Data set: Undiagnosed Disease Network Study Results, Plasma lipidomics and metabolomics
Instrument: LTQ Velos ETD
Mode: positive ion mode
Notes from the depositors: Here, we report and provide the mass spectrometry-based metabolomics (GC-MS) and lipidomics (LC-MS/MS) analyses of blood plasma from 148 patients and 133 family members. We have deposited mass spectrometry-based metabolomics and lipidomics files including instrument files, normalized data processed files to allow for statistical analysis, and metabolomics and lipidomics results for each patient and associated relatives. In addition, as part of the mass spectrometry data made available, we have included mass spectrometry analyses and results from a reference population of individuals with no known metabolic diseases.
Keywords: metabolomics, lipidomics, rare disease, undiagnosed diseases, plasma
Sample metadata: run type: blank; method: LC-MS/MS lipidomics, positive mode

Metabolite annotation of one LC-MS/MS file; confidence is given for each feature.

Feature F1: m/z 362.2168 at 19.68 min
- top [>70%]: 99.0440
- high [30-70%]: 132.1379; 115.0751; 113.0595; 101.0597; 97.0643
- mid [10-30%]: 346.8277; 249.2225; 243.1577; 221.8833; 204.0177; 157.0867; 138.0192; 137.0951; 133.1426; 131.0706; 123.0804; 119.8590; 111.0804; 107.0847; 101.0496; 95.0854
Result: Ion formula C17H32NO7+; adduct and structure open. Estimated probability 0.97.
Annotated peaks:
- m/z 243.1577 C13H23O4+ (loss of C4H9NO3)
- m/z 157.0867 C8H13O3+
- m/z 137.0951 C9H13O+
- m/z 131.0706 C6H11O3+
- m/z 123.0804 C8H11O+
- m/z 115.0751 C6H11O2+
- m/z 113.0595 C6H9O2+
- m/z 111.0804 C7H11O+
- m/z 107.0847 C8H11+
- m/z 101.0597 C5H9O2+
- m/z 99.0440 C5H7O2+
- m/z 97.0643 C6H9O+
- m/z 95.0854 C7H11+

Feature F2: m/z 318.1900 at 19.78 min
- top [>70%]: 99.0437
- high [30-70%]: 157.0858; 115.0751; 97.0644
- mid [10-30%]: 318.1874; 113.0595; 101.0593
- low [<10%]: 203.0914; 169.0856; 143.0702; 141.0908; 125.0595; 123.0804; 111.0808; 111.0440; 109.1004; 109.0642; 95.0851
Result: Ion C15H28NO6+, likely [M+NH4]+ of C15H24O6; structure open. Estimated probability 0.93.
Annotated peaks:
- m/z 318.1874 precursor
- m/z 203.0914 C9H15O5+ (loss of C6H13NO)
- m/z 169.0856 C9H13O3+ (loss of C6H15NO3)
- m/z 157.0858 C8H13O3+ (loss of C7H15NO3)
- m/z 143.0702 C7H11O3+ (loss of C8H17NO3)
- m/z 141.0908 C8H13O2+ (loss of C7H15NO4)
- m/z 125.0595 C7H9O2+ (loss of C8H19NO4)
- m/z 123.0804 C8H11O+ (loss of C7H17NO5)
- m/z 115.0751 C6H11O2+
- m/z 113.0595 C6H9O2+
- m/z 111.0808 C7H11O+
- m/z 111.0440 C6H7O2+
- m/z 109.1004 C8H13+
- m/z 109.0642 C7H9O+
- m/z 101.0593 C5H9O2+
- m/z 99.0437 C5H7O2+
- m/z 97.0644 C6H9O+
- m/z 95.0851 C7H11+

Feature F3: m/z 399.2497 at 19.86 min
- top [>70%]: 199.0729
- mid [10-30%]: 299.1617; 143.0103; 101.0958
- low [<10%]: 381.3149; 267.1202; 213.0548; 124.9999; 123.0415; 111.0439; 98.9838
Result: Formula C18H39O7P, ion [M+H]+. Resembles Tri(butoxyethyl)phosphate (CCCCOCCOP(=O)(OCCOCCCC)OCCOCCCC) but not peak for peak; possibly an isomer.
Annotated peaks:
- m/z 299.1617 C12H28O6P+ (loss of C6H12O)
- m/z 199.0729 C6H16O5P+
- m/z 143.0103 C2H8O5P+
- m/z 124.9999 C2H6O4P+
- m/z 101.0958 C6H13O+
- m/z 98.9838 H4O4P+

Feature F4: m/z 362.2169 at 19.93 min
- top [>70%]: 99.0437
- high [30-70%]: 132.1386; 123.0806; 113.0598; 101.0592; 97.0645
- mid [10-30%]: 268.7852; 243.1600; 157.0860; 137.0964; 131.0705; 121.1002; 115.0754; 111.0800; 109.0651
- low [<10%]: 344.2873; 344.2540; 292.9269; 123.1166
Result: Ion formula C17H32NO7+; adduct and structure open. Estimated probability 0.97.
Annotated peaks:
- m/z 157.0860 C8H13O3+
- m/z 137.0964 C9H13O+
- m/z 131.0705 C6H11O3+
- m/z 123.1166 C9H15+
- m/z 123.0806 C8H11O+
- m/z 121.1002 C9H13+
- m/z 115.0754 C6H11O2+
- m/z 113.0598 C6H9O2+
- m/z 111.0800 C7H11O+
- m/z 109.0651 C7H9O+
- m/z 101.0592 C5H9O2+
- m/z 99.0437 C5H7O2+
- m/z 97.0645 C6H9O+

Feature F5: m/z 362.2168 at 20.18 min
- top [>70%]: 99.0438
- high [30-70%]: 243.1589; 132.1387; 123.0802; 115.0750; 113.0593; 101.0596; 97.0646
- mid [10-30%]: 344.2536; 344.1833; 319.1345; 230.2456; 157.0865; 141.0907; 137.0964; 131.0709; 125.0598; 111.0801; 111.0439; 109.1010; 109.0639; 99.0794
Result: Ion formula C17H32NO7+; adduct and structure open. Estimated probability 0.97.
Annotated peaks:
- m/z 344.1833 C17H28O7+•
- m/z 243.1589 C13H23O4+ (loss of C4H9NO3)
- m/z 157.0865 C8H13O3+
- m/z 141.0907 C8H13O2+
- m/z 137.0964 C9H13O+
- m/z 131.0709 C6H11O3+
- m/z 125.0598 C7H9O2+
- m/z 123.0802 C8H11O+
- m/z 115.0750 C6H11O2+
- m/z 113.0593 C6H9O2+
- m/z 111.0801 C7H11O+
- m/z 111.0439 C6H7O2+
- m/z 109.1010 C8H13+
- m/z 109.0639 C7H9O+
- m/z 101.0596 C5H9O2+
- m/z 99.0794 C6H11O+
- m/z 99.0438 C5H7O2+
- m/z 97.0646 C6H9O+

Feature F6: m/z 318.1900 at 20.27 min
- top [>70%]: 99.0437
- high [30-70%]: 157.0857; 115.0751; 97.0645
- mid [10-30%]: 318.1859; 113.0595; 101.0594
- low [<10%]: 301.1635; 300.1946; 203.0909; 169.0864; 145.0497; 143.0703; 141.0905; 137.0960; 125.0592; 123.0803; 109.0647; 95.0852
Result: Ion C15H28NO6+, likely [M+NH4]+ of C15H24O6; structure open. Estimated probability 0.93.
Annotated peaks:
- m/z 301.1635 C15H25O6+ (loss of NH3)
- m/z 203.0909 C9H15O5+ (loss of C6H13NO)
- m/z 169.0864 C9H13O3+ (loss of C6H15NO3)
- m/z 157.0857 C8H13O3+ (loss of C7H15NO3)
- m/z 145.0497 C6H9O4+ (loss of C9H19NO2)
- m/z 143.0703 C7H11O3+ (loss of C8H17NO3)
- m/z 141.0905 C8H13O2+ (loss of C7H15NO4)
- m/z 137.0960 C9H13O+ (loss of C6H15NO5)
- m/z 125.0592 C7H9O2+ (loss of C8H19NO4)
- m/z 123.0803 C8H11O+ (loss of C7H17NO5)
- m/z 115.0751 C6H11O2+
- m/z 113.0595 C6H9O2+
- m/z 109.0647 C7H9O+
- m/z 101.0594 C5H9O2+
- m/z 99.0437 C5H7O2+
- m/z 97.0645 C6H9O+
- m/z 95.0852 C7H11+

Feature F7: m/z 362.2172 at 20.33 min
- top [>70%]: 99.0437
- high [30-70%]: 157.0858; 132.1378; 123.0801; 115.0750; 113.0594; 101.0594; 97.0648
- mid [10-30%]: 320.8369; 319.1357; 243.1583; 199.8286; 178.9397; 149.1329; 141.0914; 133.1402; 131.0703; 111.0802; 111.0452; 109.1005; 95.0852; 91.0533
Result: Ion formula C17H32NO7+; adduct and structure open. Estimated probability 0.97.
Annotated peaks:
- m/z 243.1583 C13H23O4+ (loss of C4H9NO3)
- m/z 157.0858 C8H13O3+
- m/z 149.1329 C11H17+
- m/z 141.0914 C8H13O2+
- m/z 131.0703 C6H11O3+
- m/z 123.0801 C8H11O+
- m/z 115.0750 C6H11O2+
- m/z 113.0594 C6H9O2+
- m/z 111.0802 C7H11O+
- m/z 109.1005 C8H13+
- m/z 101.0594 C5H9O2+
- m/z 99.0437 C5H7O2+
- m/z 97.0648 C6H9O+
- m/z 95.0852 C7H11+
- m/z 91.0533 C7H7+

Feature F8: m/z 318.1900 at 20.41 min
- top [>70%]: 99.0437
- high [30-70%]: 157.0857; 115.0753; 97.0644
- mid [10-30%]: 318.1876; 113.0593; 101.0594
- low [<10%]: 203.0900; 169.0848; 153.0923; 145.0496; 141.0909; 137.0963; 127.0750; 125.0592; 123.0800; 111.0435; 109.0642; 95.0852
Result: Ion C15H28NO6+, likely [M+NH4]+ of C15H24O6; structure open. Estimated probability 0.93.
Annotated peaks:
- m/z 318.1876 precursor
- m/z 169.0848 C9H13O3+ (loss of C6H15NO3)
- m/z 157.0857 C8H13O3+ (loss of C7H15NO3)
- m/z 145.0496 C6H9O4+ (loss of C9H19NO2)
- m/z 141.0909 C8H13O2+ (loss of C7H15NO4)
- m/z 137.0963 C9H13O+ (loss of C6H15NO5)
- m/z 127.0750 C7H11O2+ (loss of C8H17NO4)
- m/z 125.0592 C7H9O2+ (loss of C8H19NO4)
- m/z 123.0800 C8H11O+ (loss of C7H17NO5)
- m/z 115.0753 C6H11O2+
- m/z 113.0593 C6H9O2+
- m/z 111.0435 C6H7O2+
- m/z 109.0642 C7H9O+
- m/z 101.0594 C5H9O2+
- m/z 99.0437 C5H7O2+
- m/z 97.0644 C6H9O+
- m/z 95.0852 C7H11+

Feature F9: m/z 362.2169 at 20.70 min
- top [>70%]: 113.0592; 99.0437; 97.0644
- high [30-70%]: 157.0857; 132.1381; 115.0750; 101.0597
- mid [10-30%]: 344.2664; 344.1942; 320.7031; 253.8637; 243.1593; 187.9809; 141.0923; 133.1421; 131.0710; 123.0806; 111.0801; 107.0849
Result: Ion formula C17H32NO7+; adduct and structure open. Estimated probability 0.97.
Annotated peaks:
- m/z 243.1593 C13H23O4+ (loss of C4H9NO3)
- m/z 157.0857 C8H13O3+
- m/z 131.0710 C6H11O3+
- m/z 123.0806 C8H11O+
- m/z 115.0750 C6H11O2+
- m/z 113.0592 C6H9O2+
- m/z 111.0801 C7H11O+
- m/z 107.0849 C8H11+
- m/z 101.0597 C5H9O2+
- m/z 99.0437 C5H7O2+
- m/z 97.0644 C6H9O+

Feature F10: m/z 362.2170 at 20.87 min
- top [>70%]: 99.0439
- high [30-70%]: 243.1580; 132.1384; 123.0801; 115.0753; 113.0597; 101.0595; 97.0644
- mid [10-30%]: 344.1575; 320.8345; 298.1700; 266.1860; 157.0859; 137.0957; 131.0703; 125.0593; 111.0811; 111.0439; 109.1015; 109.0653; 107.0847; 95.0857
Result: Ion formula C17H32NO7+; adduct and structure open. Estimated probability 0.97.
Annotated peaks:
- m/z 243.1580 C13H23O4+ (loss of C4H9NO3)
- m/z 157.0859 C8H13O3+
- m/z 137.0957 C9H13O+
- m/z 131.0703 C6H11O3+
- m/z 125.0593 C7H9O2+
- m/z 123.0801 C8H11O+
- m/z 115.0753 C6H11O2+
- m/z 113.0597 C6H9O2+
- m/z 111.0811 C7H11O+
- m/z 111.0439 C6H7O2+
- m/z 109.1015 C8H13+
- m/z 109.0653 C7H9O+
- m/z 107.0847 C8H11+
- m/z 101.0595 C5H9O2+
- m/z 99.0439 C5H7O2+
- m/z 97.0644 C6H9O+
- m/z 95.0857 C7H11+

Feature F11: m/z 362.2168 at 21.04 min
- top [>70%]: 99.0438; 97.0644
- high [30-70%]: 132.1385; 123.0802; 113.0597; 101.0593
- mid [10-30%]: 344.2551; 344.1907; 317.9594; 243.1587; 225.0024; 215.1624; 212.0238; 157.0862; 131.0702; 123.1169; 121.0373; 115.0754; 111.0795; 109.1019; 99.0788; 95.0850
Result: Ion formula C17H32NO7+; adduct and structure open. Estimated probability 0.97.
Annotated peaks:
- m/z 243.1587 C13H23O4+ (loss of C4H9NO3)
- m/z 157.0862 C8H13O3+
- m/z 131.0702 C6H11O3+
- m/z 123.1169 C9H15+
- m/z 123.0802 C8H11O+
- m/z 115.0754 C6H11O2+
- m/z 113.0597 C6H9O2+
- m/z 111.0795 C7H11O+
- m/z 109.1019 C8H13+
- m/z 101.0593 C5H9O2+
- m/z 99.0438 C5H7O2+
- m/z 97.0644 C6H9O+
- m/z 95.0850 C7H11+

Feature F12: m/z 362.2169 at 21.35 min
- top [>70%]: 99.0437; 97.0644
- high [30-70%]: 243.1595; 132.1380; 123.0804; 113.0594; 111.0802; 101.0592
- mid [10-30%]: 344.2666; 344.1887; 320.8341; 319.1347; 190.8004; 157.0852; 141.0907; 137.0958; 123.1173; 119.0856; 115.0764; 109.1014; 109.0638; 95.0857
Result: Ion formula C17H32NO7+; adduct and structure open. Estimated probability 0.97.
Annotated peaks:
- m/z 243.1595 C13H23O4+ (loss of C4H9NO3)
- m/z 157.0852 C8H13O3+
- m/z 141.0907 C8H13O2+
- m/z 137.0958 C9H13O+
- m/z 123.1173 C9H15+
- m/z 123.0804 C8H11O+
- m/z 119.0856 C9H11+
- m/z 113.0594 C6H9O2+
- m/z 111.0802 C7H11O+
- m/z 109.1014 C8H13+
- m/z 109.0638 C7H9O+
- m/z 101.0592 C5H9O2+
- m/z 99.0437 C5H7O2+
- m/z 97.0644 C6H9O+
- m/z 95.0857 C7H11+

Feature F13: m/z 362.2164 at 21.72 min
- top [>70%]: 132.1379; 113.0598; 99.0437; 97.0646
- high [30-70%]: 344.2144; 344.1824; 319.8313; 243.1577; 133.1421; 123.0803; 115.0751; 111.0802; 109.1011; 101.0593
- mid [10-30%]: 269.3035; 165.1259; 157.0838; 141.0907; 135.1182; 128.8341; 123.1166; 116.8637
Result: Ion formula C17H32NO7+; adduct and structure open. Estimated probability 0.97.
Annotated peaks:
- m/z 344.1824 C17H28O7+•
- m/z 141.0907 C8H13O2+
- m/z 123.1166 C9H15+
- m/z 123.0803 C8H11O+
- m/z 115.0751 C6H11O2+
- m/z 113.0598 C6H9O2+
- m/z 111.0802 C7H11O+
- m/z 109.1011 C8H13+
- m/z 101.0593 C5H9O2+
- m/z 99.0437 C5H7O2+
- m/z 97.0646 C6H9O+

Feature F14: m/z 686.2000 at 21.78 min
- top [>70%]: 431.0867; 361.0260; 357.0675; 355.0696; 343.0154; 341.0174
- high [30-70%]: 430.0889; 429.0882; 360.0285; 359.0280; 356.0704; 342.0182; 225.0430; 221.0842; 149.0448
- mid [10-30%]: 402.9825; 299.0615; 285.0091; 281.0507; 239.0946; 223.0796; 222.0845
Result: No annotation.

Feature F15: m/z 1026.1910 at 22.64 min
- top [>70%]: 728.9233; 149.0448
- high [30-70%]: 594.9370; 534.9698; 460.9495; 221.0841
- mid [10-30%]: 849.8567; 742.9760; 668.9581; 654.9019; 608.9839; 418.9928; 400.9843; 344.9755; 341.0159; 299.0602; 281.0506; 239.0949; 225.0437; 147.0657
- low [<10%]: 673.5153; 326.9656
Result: Not annotated.

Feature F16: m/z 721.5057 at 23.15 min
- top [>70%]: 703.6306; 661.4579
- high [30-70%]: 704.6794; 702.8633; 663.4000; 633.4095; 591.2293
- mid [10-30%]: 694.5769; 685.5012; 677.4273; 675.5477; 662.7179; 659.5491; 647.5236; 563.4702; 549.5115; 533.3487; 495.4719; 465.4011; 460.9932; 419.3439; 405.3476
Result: Unassigned.

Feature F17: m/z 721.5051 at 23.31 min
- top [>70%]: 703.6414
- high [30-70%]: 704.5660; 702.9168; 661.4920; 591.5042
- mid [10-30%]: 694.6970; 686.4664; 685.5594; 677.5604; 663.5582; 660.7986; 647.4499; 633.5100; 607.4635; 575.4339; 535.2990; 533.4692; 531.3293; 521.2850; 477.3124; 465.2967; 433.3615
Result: Not annotated.

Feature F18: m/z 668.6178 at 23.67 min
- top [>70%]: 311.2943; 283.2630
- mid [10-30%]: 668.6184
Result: Tentative composition C41H82NO5+.
Annotated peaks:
- m/z 668.6184 precursor
- m/z 311.2943 C20H39O2+
- m/z 283.2630 C18H35O2+

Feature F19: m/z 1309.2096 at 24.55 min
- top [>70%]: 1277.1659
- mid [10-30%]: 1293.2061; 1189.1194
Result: Not annotated.

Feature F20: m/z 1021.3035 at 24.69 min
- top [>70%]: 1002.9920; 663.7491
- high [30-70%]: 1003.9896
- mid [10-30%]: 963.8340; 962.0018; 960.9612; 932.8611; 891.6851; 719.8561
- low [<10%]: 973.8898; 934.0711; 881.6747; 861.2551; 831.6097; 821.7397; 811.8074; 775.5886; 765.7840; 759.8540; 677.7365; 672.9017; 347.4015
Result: Not annotated.

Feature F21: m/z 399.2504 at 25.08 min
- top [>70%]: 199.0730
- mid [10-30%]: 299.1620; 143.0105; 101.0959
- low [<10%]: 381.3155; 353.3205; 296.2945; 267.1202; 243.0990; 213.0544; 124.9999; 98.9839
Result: Formula C18H39O7P, ion [M+H]+. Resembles Tri(butoxyethyl)phosphate (CCCCOCCOP(=O)(OCCOCCCC)OCCOCCCC) but not peak for peak; possibly an isomer.
Annotated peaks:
- m/z 299.1620 C12H28O6P+ (loss of C6H12O)
- m/z 243.0990 C8H20O6P+ (loss of C10H20O)
- m/z 199.0730 C6H16O5P+
- m/z 143.0105 C2H8O5P+
- m/z 124.9999 C2H6O4P+

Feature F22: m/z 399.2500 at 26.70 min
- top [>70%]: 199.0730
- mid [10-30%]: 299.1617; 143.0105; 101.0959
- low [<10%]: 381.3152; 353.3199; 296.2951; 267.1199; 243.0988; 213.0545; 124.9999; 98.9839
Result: C18H39O7P, [M+H]+: Tri(butoxyethyl)phosphate or an isomer (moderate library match). C(CC)COCCOP(=O)(OCCOCCCC)OCCOCCCC.
Annotated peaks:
- m/z 299.1617 C12H28O6P+ (loss of C6H12O)
- m/z 243.0988 C8H20O6P+ (loss of C10H20O)
- m/z 199.0730 C6H16O5P+
- m/z 143.0105 C2H8O5P+
- m/z 124.9999 C2H6O4P+
- m/z 101.0959 C6H13O+
- m/z 98.9839 H4O4P+

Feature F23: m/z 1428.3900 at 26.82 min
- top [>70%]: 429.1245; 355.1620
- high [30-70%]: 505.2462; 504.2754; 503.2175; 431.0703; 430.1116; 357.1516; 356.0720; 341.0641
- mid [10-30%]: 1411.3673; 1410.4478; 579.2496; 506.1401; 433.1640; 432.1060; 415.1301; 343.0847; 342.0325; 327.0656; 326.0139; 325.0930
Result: Unknown.

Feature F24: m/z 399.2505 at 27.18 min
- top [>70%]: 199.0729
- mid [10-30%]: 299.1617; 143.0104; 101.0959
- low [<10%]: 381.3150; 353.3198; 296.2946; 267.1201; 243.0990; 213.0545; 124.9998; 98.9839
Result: Tentative: Tri(butoxyethyl)phosphate (C18H39O7P, [M+H]+), O(CCCC)CCOP(=O)(OCCOCCCC)OCCOCCCC, or a close isomer.
Annotated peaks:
- m/z 299.1617 C12H28O6P+ (loss of C6H12O)
- m/z 243.0990 C8H20O6P+ (loss of C10H20O)
- m/z 199.0729 C6H16O5P+
- m/z 143.0104 C2H8O5P+
- m/z 124.9998 C2H6O4P+
- m/z 101.0959 C6H13O+
- m/z 98.9839 H4O4P+

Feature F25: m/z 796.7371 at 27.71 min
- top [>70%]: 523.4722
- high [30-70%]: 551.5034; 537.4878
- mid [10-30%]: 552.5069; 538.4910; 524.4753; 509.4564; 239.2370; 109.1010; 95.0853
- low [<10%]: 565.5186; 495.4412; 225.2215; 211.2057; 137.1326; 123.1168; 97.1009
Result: triacylglycerol; TG 46:0; C49H94O6; [M+NH4]+. Only the total of carbons and double bonds is known.
Annotated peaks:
- m/z 565.5186 C36H69O4+
- m/z 551.5034 C35H67O4+
- m/z 537.4878 C34H65O4+
- m/z 523.4722 C33H63O4+
- m/z 509.4564 C32H61O4+
- m/z 495.4412 C31H59O4+
- m/z 239.2370 C16H31O+
- m/z 225.2215 C15H29O+
- m/z 211.2057 C14H27O+
- m/z 137.1326 C10H17+
- m/z 123.1168 C9H15+
- m/z 109.1010 C8H13+
- m/z 97.1009 C7H13+
- m/z 95.0853 C7H11+
